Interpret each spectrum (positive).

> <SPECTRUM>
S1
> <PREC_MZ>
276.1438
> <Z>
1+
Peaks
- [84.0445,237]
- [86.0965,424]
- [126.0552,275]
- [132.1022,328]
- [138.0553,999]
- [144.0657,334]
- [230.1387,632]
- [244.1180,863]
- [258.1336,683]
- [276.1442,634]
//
Composition C12H22NO6+; not identified further. Another ion of the same compound would help confirm this. Confidence 0.96. tR 22 s.

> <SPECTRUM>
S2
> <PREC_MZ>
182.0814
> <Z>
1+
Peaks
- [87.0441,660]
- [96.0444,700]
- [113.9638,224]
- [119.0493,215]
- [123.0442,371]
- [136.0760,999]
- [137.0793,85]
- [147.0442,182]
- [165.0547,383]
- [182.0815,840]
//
Composition C9H12NO3+; not identified further. Confidence 1.00. tR 18 s.

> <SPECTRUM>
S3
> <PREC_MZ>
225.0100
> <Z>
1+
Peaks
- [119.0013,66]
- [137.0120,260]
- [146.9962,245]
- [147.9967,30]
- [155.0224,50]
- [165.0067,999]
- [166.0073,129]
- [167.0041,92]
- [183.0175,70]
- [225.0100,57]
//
Best ion formula, uncertain: C7H10KN2O2S+. Confidence 0.85. tR 17 s.

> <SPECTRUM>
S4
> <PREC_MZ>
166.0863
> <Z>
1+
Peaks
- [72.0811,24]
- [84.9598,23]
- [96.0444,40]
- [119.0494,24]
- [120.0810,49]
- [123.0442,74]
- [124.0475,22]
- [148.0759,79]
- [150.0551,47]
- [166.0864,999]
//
Composition C9H12NO2+; not identified further. Confidence 1.00. tR 19 s.

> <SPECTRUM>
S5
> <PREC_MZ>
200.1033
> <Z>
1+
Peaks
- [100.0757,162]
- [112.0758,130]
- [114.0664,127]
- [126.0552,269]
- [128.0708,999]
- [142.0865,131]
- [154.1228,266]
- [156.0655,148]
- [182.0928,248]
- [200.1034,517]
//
Best ion formula, uncertain: C8H14N3O3+. Confidence 0.90. tR 21 s.

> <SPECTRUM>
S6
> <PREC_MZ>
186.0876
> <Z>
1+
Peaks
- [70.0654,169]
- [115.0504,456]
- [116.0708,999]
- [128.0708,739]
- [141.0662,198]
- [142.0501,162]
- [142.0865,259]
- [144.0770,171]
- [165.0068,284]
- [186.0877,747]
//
Main product ions: 144.0770 C5H10N3O2+, 141.0662 C6H9N2O2+, 128.0708 C6H10NO2+, 116.0708 C5H10NO2+, 115.0504 C4H7N2O2+, 70.0654 C4H8N+. Best ion formula, uncertain: C7H12N3O3+. Confidence 0.81. tR 19 s.

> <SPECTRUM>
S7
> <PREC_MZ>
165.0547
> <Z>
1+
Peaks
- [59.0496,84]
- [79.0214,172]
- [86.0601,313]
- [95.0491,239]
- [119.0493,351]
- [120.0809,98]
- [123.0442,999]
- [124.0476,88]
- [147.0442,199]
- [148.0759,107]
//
Composition C9H9O3+; not identified further. Confidence 1.00. tR 22 s.

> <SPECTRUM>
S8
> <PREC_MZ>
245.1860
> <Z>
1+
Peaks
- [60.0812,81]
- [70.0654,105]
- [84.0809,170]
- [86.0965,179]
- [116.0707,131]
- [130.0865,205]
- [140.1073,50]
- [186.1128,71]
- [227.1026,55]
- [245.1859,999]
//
Composition C12H25N2O3+; not identified further. Class: Carboxylic acids and derivatives. Confidence 0.98. tR 20 s.
